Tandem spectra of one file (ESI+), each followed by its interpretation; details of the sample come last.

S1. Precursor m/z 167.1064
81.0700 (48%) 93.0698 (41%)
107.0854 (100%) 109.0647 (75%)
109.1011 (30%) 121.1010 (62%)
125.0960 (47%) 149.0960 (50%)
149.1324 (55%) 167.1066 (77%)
Composition C10H15O2+; not identified further. Observed at 3.0 min.
Fragment ions: 167.1066 C10H15O2+ (precursor); 149.0960 C10H13O+ (loss of H2O); 109.1011 C8H13+ (loss of C2H2O2); 109.0647 C7H9O+ (loss of C3H6O); 107.0854 C8H11+ (loss of C2H4O2); 93.0698 C7H9+ (loss of C3H6O2); 81.0700 C6H9+ (loss of C4H6O2)

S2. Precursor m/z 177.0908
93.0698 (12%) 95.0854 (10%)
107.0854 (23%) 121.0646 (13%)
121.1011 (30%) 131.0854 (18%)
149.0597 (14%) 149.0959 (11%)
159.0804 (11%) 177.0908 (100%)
Composition C11H13O2+; not identified further. Observed at 3.1 min.
Fragment ions: 177.0908 C11H13O2+ (precursor); 159.0804 C11H11O+ (loss of H2O); 149.0959 C10H13O+ (loss of CO); 149.0597 C9H9O2+ (loss of C2H4); 131.0854 C10H11+ (loss of CH2O2); 121.0646 C8H9O+ (loss of C3H4O); 107.0854 C8H11+ (loss of C3H2O2); 95.0854 C7H11+ (loss of C4H2O2); 93.0698 C7H9+ (loss of C4H4O2)

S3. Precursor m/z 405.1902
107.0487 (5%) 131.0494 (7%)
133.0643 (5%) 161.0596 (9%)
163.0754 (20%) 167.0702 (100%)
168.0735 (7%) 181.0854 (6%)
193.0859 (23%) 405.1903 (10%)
Composition C22H29O7+; not identified further. Observed at 3.1 min.
Fragment ions: 405.1903 C22H29O7+ (precursor); 193.0859 C11H13O3+; 181.0854 C10H13O3+; 167.0702 C9H11O3+; 163.0754 C10H11O2+; 161.0596 C10H9O2+; 133.0643 C9H9O+; 131.0494 C9H7O+; 107.0487 C7H7O+

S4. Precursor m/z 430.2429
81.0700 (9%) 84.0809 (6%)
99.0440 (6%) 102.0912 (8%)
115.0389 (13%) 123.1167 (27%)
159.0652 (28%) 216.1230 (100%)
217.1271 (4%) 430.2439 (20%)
Composition C21H36NO8+; not identified further. Class: Carboxylic acids and derivatives. Observed at 3.1 min.
Fragment ions: 430.2439 C21H36NO8+ (precursor); 216.1230 C10H18NO4+; 159.0652 C7H11O4+; 123.1167 C9H15+; 115.0389 C5H7O3+; 102.0912 C5H12NO+; 99.0440 C5H7O2+; 84.0809 C5H10N+; 81.0700 C6H9+

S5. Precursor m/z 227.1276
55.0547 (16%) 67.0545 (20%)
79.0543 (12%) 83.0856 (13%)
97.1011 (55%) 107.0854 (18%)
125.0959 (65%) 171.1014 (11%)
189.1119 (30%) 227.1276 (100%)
Composition C12H19O4+; not identified further. May be an in-source fragment. Observed at 3.1 min.
Fragment ions: 227.1276 C12H19O4+ (precursor); 189.1119 C9H17O4+ (loss of C3H2); 171.1014 C9H15O3+ (loss of C3H4O); 107.0854 C8H11+; 97.1011 C7H13+; 83.0856 C6H11+; 79.0543 C6H7+; 67.0545 C5H7+; 55.0547 C4H7+

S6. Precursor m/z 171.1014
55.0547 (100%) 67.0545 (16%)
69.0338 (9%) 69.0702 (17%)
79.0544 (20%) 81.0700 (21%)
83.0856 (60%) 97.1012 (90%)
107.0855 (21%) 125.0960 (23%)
Composition C9H15O3+; not identified further. Class: Lactones. Observed at 3.1 min.
Fragment ions: 107.0855 C8H11+ (loss of CH2O2 + H2O); 97.1012 C7H13+ (loss of C2H2O3); 83.0856 C6H11+ (loss of C3H4O3); 81.0700 C6H9+ (loss of C3H6O3); 79.0544 C6H7+ (loss of C3H8O3); 69.0702 C5H9+; 69.0338 C4H5O+; 67.0545 C5H7+; 55.0547 C4H7+

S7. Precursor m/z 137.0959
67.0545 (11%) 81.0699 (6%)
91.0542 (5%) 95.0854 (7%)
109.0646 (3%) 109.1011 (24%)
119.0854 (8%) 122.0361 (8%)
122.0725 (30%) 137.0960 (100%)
Composition C9H13O+; not identified further. Observed at 3.1 min.
Fragment ions: 137.0960 C9H13O+ (precursor); 122.0725 C8H10O+•; 119.0854 C9H11+ (loss of H2O); 109.1011 C8H13+ (loss of CO); 109.0646 C7H9O+ (loss of C2H4); 95.0854 C7H11+ (loss of C2H2O); 91.0542 C7H7+ (loss of C2H6O); 81.0699 C6H9+ (loss of C3H4O); 67.0545 C5H7+ (loss of C4H6O)

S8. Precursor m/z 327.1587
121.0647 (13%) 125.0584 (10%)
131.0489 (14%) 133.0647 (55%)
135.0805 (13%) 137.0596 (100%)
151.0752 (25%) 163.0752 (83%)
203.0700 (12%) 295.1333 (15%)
Composition C20H23O4+; not identified further. Observed at 3.1 min.
Fragment ions: 295.1333 C19H19O3+ (loss of CH4O); 203.0700 C12H11O3+; 163.0752 C10H11O2+; 151.0752 C9H11O2+; 137.0596 C8H9O2+; 133.0647 C9H9O+; 131.0489 C9H7O+; 121.0647 C8H9O+

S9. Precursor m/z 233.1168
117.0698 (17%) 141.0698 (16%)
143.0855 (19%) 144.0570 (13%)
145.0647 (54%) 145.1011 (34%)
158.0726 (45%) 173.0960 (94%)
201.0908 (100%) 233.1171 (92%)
Composition C14H17O3+; not identified further. May be an in-source fragment. Observed at 3.1 min.
Fragment ions: 233.1171 C14H17O3+ (precursor); 201.0908 C13H13O2+ (loss of CH4O); 173.0960 C12H13O+ (loss of C2H4O2); 158.0726 C11H10O+•; 145.1011 C11H13+ (loss of C3H4O3); 145.0647 C10H9O+ (loss of C4H8O2); 144.0570 C10H8O+•; 143.0855 C11H11+ (loss of C3H6O3); 141.0698 C11H9+ (loss of C3H8O3); 117.0698 C9H9+

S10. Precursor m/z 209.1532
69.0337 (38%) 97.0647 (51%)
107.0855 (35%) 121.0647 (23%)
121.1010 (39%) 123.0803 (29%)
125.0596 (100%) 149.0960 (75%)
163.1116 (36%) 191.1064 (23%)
Composition C13H21O2+; not identified further. Observed at 3.1 min.
Fragment ions: 163.1116 C11H15O+ (loss of C2H6O); 149.0960 C10H13O+ (loss of C3H8O); 125.0596 C7H9O2+ (loss of C6H12); 121.0647 C8H9O+ (loss of C5H12O); 107.0855 C8H11+; 97.0647 C6H9O+; 69.0337 C4H5O+

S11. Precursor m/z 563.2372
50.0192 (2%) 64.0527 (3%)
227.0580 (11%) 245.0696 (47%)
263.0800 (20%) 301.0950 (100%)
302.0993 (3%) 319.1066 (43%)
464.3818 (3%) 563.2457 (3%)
No annotation. Observed at 3.1 min.

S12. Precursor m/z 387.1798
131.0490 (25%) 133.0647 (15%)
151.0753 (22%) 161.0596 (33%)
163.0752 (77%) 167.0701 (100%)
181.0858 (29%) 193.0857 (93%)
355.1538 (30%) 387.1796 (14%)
Composition C22H27O6+; not identified further. Observed at 3.1 min.
Fragment ions: 387.1796 C22H27O6+ (precursor); 355.1538 C21H23O5+ (loss of CH4O); 193.0857 C11H13O3+; 181.0858 C10H13O3+; 167.0701 C9H11O3+; 163.0752 C10H11O2+; 161.0596 C10H9O2+; 151.0753 C9H11O2+; 133.0647 C9H9O+; 131.0490 C9H7O+

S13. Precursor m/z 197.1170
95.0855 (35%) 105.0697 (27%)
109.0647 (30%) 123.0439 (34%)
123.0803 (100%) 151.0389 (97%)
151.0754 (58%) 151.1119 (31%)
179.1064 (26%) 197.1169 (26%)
Composition C11H17O3+; not identified further. Observed at 3.1 min.
Fragment ions: 197.1169 C11H17O3+ (precursor); 179.1064 C11H15O2+ (loss of H2O); 151.1119 C10H15O+ (loss of CH2O2); 151.0754 C9H11O2+ (loss of C2H6O); 123.0439 C7H7O2+ (loss of C4H10O); 109.0647 C7H9O+ (loss of C4H8O2); 105.0697 C8H9+ (loss of C3H8O3); 95.0855 C7H11+

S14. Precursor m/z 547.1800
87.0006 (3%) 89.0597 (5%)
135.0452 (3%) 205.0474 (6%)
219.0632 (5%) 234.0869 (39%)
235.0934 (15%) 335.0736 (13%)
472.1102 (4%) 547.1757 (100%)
No annotation. Observed at 3.2 min.

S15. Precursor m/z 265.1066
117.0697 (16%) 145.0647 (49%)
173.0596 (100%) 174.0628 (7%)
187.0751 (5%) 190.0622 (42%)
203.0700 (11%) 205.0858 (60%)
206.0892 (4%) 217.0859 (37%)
Composition C14H17O5+; not identified further. Observed at 3.2 min.
Fragment ions: 217.0859 C13H13O3+ (loss of CH4O2); 205.0858 C12H13O3+ (loss of C2H4O2); 203.0700 C12H11O3+ (loss of C2H6O2); 190.0622 C11H10O3+•; 187.0751 C12H11O2+ (loss of C2H6O3); 173.0596 C11H9O2+ (loss of C3H8O3); 145.0647 C10H9O+; 117.0697 C9H9+

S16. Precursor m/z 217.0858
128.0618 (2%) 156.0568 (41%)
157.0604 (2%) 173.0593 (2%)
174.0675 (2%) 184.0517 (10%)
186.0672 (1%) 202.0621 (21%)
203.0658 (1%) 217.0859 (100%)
Composition C13H13O3+; not identified further. Observed at 3.2 min.
Fragment ions: 217.0859 C13H13O3+ (precursor); 202.0621 C12H10O3+•; 184.0517 C12H8O2+•; 173.0593 C11H9O2+ (loss of C2H4O); 156.0568 C11H8O+•

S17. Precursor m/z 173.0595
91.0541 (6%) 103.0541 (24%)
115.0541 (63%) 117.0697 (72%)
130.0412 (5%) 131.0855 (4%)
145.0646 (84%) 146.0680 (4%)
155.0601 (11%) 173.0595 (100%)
Composition C11H9O2+; not identified further. Observed at 3.2 min.
Fragment ions: 173.0595 C11H9O2+ (precursor); 145.0646 C10H9O+ (loss of CO); 117.0697 C9H9+ (loss of C2O2); 115.0541 C9H7+ (loss of C2H2O2); 103.0541 C8H7+ (loss of C3H2O2); 91.0541 C7H7+ (loss of C4H2O2)

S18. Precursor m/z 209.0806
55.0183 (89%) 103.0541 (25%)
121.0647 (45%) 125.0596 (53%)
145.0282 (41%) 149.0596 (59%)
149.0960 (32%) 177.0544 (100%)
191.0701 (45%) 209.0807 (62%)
Composition C11H13O4+; not identified further. Observed at 3.2 min.
Fragment ions: 209.0807 C11H13O4+ (precursor); 191.0701 C11H11O3+ (loss of H2O); 177.0544 C10H9O3+ (loss of CH4O); 149.0596 C9H9O2+ (loss of C2H4O2); 145.0282 C9H5O2+ (loss of C2H8O2); 125.0596 C7H9O2+ (loss of C4H4O2); 121.0647 C8H9O+ (loss of C3H4O3); 103.0541 C8H7+; 55.0183 C3H3O+
Ranked candidates: 30% Sinapaldehyde, COc1cc(C=CC=O)cc(OC)c1O as [M+H]+; 6% Genipin, COC(=O)C1=COC(O)C2C(CO)=CCC12 as [M+H-H2O]+; 64% something else

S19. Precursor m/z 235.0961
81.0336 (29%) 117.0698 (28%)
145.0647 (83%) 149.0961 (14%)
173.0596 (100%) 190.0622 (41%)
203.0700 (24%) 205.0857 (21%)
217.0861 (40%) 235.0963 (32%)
Composition C13H15O4+; not identified further. Observed at 3.2 min.
Fragment ions: 235.0963 C13H15O4+ (precursor); 217.0861 C13H13O3+ (loss of H2O); 205.0857 C12H13O3+ (loss of CH2O); 203.0700 C12H11O3+ (loss of CH4O); 190.0622 C11H10O3+•; 173.0596 C11H9O2+ (loss of C2H6O2); 149.0961 C10H13O+ (loss of C3H2O3); 145.0647 C10H9O+ (loss of C3H6O3); 117.0698 C9H9+; 81.0336 C5H5O+

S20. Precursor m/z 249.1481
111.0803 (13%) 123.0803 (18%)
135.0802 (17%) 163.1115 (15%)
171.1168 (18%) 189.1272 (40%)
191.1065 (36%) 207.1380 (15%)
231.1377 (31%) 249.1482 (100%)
Composition C15H21O3+; not identified further. Observed at 3.2 min.
Fragment ions: 249.1482 C15H21O3+ (precursor); 231.1377 C15H19O2+ (loss of H2O); 207.1380 C13H19O2+ (loss of C2H2O); 191.1065 C12H15O2+ (loss of C3H6O); 189.1272 C13H17O+ (loss of C2H4O2); 171.1168 C13H15+ (loss of C2H6O3); 163.1115 C11H15O+ (loss of C4H6O2); 111.0803 C7H11O+

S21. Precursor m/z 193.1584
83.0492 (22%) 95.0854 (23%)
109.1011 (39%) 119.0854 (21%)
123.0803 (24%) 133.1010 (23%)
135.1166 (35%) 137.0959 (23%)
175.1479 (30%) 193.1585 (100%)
Composition C13H21O+; not identified further. Observed at 3.2 min.
Fragment ions: 193.1585 C13H21O+ (precursor); 175.1479 C13H19+ (loss of H2O); 137.0959 C9H13O+ (loss of C4H8); 135.1166 C10H15+ (loss of C3H6O); 119.0854 C9H11+ (loss of C4H10O); 109.1011 C8H13+ (loss of C5H8O); 95.0854 C7H11+ (loss of C6H10O); 83.0492 C5H7O+

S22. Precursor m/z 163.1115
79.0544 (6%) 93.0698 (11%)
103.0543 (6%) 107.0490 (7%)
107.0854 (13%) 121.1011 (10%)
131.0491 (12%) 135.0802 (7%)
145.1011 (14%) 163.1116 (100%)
Composition C11H15O+; not identified further. Observed at 3.2 min.
Fragment ions: 163.1116 C11H15O+ (precursor); 145.1011 C11H13+ (loss of H2O); 107.0854 C8H11+ (loss of C3H4O); 107.0490 C7H7O+ (loss of C4H8); 103.0543 C8H7+ (loss of C3H8O); 93.0698 C7H9+ (loss of C4H6O); 79.0544 C6H7+ (loss of C5H8O)

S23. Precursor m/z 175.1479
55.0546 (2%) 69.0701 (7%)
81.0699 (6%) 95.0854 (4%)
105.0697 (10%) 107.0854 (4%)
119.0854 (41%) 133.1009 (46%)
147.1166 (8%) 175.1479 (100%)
Composition C13H19+; not identified further. Observed at 3.2 min.
Fragment ions: 175.1479 C13H19+ (precursor); 147.1166 C11H15+ (loss of C2H4); 119.0854 C9H11+ (loss of C4H8); 107.0854 C8H11+ (loss of C5H8); 105.0697 C8H9+ (loss of C5H10); 95.0854 C7H11+ (loss of C6H8); 81.0699 C6H9+ (loss of C7H10); 69.0701 C5H9+; 55.0546 C4H7+

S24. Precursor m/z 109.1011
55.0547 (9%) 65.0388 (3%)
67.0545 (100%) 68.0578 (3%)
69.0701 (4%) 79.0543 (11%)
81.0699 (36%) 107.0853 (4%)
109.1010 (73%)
Composition C8H13+; not identified further. Observed at 3.2 min.
Fragment ions: 109.1010 C8H13+ (precursor); 81.0699 C6H9+ (loss of C2H4); 79.0543 C6H7+ (loss of C2H6); 69.0701 C5H9+ (loss of C3H4); 67.0545 C5H7+ (loss of C3H6); 55.0547 C4H7+ (loss of C4H6)

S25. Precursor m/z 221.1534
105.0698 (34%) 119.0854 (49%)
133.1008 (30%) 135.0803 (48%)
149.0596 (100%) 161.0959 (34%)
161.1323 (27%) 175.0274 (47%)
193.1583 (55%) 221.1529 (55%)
Ion C14H21O2+, likely [M+H]+ of C14H20O2; structure open. Observed at 3.3 min.
Fragment ions: 221.1529 C14H21O2+ (precursor); 193.1583 C13H21O+ (loss of CO); 161.1323 C12H17+ (loss of C2H4O2); 161.0959 C11H13O+ (loss of C3H8O); 149.0596 C9H9O2+ (loss of C5H12); 119.0854 C9H11+; 105.0698 C8H9+

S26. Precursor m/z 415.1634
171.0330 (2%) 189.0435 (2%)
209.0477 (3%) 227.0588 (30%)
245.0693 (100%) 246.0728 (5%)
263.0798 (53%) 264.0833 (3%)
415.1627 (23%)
Not annotated. Observed at 3.3 min.

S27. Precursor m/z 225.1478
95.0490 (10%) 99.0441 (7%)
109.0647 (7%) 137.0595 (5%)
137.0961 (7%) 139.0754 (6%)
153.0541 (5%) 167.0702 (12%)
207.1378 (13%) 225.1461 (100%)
Unknown. Observed at 3.3 min.

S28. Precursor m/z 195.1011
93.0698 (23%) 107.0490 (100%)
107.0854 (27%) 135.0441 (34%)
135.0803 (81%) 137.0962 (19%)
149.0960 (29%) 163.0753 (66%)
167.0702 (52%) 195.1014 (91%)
Composition C11H15O3+; not identified further. Observed at 3.3 min.
Fragment ions: 195.1014 C11H15O3+ (precursor); 167.0702 C9H11O3+ (loss of C2H4); 163.0753 C10H11O2+ (loss of CH4O); 149.0960 C10H13O+ (loss of CH2O2); 137.0962 C9H13O+ (loss of C2H2O2); 135.0441 C8H7O2+ (loss of C3H8O); 107.0854 C8H11+ (loss of C3H4O3); 107.0490 C7H7O+ (loss of C4H8O2); 93.0698 C7H9+

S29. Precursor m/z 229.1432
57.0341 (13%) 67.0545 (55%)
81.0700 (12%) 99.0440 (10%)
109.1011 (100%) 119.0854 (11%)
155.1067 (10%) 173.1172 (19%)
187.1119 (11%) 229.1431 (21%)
Ion C12H21O4+, likely [M+H]+ of C12H20O4; structure open. Observed at 3.3 min.
Fragment ions: 229.1431 C12H21O4+ (precursor); 173.1172 C9H17O3+ (loss of C3H4O); 155.1067 C9H15O2+ (loss of C3H6O2); 119.0854 C9H11+; 109.1011 C8H13+; 99.0440 C5H7O2+; 81.0700 C6H9+; 67.0545 C5H7+; 57.0341 C3H5O+

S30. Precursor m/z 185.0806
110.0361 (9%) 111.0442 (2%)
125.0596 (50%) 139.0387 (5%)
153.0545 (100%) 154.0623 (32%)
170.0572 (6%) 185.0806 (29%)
Neutral formula C9H12O4 ([M+H]+); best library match 3,4,5-Trimethoxyphenol, SMILES COc1cc(O)cc(OC)c1OC. Class: Phenols. Observed at 3.4 min.
Fragment ions: 185.0806 C9H13O4+ (precursor); 154.0623 C8H10O3+•; 153.0545 C8H9O3+ (loss of CH4O); 139.0387 C7H7O3+ (loss of C2H6O); 125.0596 C7H9O2+ (loss of C2H4O2); 111.0442 C6H7O2+ (loss of C3H6O2)

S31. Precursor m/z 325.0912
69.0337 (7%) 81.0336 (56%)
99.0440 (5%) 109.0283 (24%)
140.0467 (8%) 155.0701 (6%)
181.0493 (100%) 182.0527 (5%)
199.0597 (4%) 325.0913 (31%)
Composition C15H17O8+; not identified further. Observed at 3.4 min.
Fragment ions: 325.0913 C15H17O8+ (precursor); 181.0493 C9H9O4+; 155.0701 C8H11O3+; 109.0283 C6H5O2+; 99.0440 C5H7O2+; 81.0336 C5H5O+; 69.0337 C4H5O+
Ranked candidates for C15H20O10 [M+H-2H2O]+: 28% COc1cc(C(=O)OCC2OC(O)C(O)C(O)C2O)cc(OC)c1O; 72% something else

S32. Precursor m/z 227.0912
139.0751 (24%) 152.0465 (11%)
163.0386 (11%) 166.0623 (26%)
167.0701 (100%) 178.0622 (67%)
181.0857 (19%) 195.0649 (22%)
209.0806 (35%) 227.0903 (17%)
Ion C11H15O5+, likely [M+H]+ of C11H14O5; structure open. Observed at 3.4 min.
Fragment ions: 227.0903 C11H15O5+ (precursor); 209.0806 C11H13O4+ (loss of H2O); 195.0649 C10H11O4+ (loss of CH4O); 181.0857 C10H13O3+ (loss of CH2O2); 178.0622 C10H10O3+•; 167.0701 C9H11O3+ (loss of C2H4O2); 166.0623 C9H10O3+•; 163.0386 C9H7O3+ (loss of C2H8O2); 152.0465 C8H8O3+•; 139.0751 C8H11O2+ (loss of C3H4O3)

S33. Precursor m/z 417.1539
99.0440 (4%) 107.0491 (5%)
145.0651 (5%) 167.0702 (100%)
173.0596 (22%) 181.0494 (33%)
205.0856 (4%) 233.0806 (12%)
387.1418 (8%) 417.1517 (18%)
Composition C22H25O8+; not identified further. Class: Furanoid lignans. Observed at 3.4 min.
Fragment ions: 417.1517 C22H25O8+ (precursor); 233.0806 C13H13O4+; 205.0856 C12H13O3+; 181.0494 C9H9O4+; 173.0596 C11H9O2+; 167.0702 C9H11O3+; 145.0651 C10H9O+; 107.0491 C7H7O+; 99.0440 C5H7O2+
Ranked candidates for C22H26O9 [M+H-H2O]+: 17% Ciwujiatone, COc1cc(C(=O)C2COC(c3cc(OC)c(O)c(OC)c3)C2CO)cc(OC)c1O; 83% something else

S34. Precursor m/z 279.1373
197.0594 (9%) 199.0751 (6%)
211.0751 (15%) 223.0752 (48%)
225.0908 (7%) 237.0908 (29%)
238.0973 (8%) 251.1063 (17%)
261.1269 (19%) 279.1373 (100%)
Composition C19H19O2+; not identified further. Observed at 3.4 min.
Fragment ions: 279.1373 C19H19O2+ (precursor); 261.1269 C19H17O+ (loss of H2O); 251.1063 C17H15O2+ (loss of C2H4); 237.0908 C16H13O2+ (loss of C3H6); 225.0908 C15H13O2+ (loss of C4H6); 223.0752 C15H11O2+ (loss of C4H8); 211.0751 C14H11O2+ (loss of C5H8); 199.0751 C13H11O2+ (loss of C6H8); 197.0594 C13H9O2+ (loss of C6H10)

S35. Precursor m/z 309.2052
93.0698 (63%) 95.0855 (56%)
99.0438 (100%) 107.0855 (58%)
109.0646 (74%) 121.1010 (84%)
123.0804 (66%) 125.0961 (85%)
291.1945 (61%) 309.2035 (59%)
Composition C18H29O4+; not identified further. Observed at 3.4 min.
Fragment ions: 309.2035 C18H29O4+ (precursor); 291.1945 C18H27O3+ (loss of H2O); 109.0646 C7H9O+; 107.0855 C8H11+; 99.0438 C5H7O2+; 95.0855 C7H11+; 93.0698 C7H9+

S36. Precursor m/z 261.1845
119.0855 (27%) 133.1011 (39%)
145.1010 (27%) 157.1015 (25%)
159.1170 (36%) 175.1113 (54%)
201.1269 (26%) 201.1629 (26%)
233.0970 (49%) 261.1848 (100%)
Composition C17H25O2+; not identified further. Observed at 3.5 min.
Fragment ions: 261.1848 C17H25O2+ (precursor); 201.1629 C15H21+ (loss of C2H4O2); 201.1269 C14H17O+ (loss of C3H8O); 175.1113 C12H15O+ (loss of C5H10O); 159.1170 C12H15+; 157.1015 C12H13+; 145.1010 C11H13+; 119.0855 C9H11+

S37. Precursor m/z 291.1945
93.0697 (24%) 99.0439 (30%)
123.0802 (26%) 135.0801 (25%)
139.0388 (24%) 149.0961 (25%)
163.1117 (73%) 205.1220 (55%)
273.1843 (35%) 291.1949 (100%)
Composition C18H27O3+; not identified further. Observed at 3.5 min.
Fragment ions: 291.1949 C18H27O3+ (precursor); 273.1843 C18H25O2+ (loss of H2O); 205.1220 C13H17O2+ (loss of C5H10O); 163.1117 C11H15O+; 149.0961 C10H13O+; 139.0388 C7H7O3+; 99.0439 C5H7O2+; 93.0697 C7H9+

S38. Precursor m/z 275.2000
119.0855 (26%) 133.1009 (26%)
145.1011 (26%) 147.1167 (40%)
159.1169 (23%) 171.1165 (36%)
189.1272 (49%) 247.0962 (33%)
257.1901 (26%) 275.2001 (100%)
Composition C18H27O2+; not identified further. Observed at 3.5 min.
Fragment ions: 275.2001 C18H27O2+ (precursor); 257.1901 C18H25O+ (loss of H2O); 189.1272 C13H17O+ (loss of C5H10O); 171.1165 C13H15+; 159.1169 C12H15+; 147.1167 C11H15+; 145.1011 C11H13+; 119.0855 C9H11+

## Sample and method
Source: Homo sapiens
Acquired on: Q Exactive
Preparation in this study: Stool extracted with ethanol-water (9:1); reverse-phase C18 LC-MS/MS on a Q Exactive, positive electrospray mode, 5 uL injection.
Material: stool
Treatment: sleep restriction/sleep loss
Time: visit 2
Method: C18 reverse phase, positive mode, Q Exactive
Extract: ethanol-water (9:1)
Dataset: ONR Primary - Stool
Accession: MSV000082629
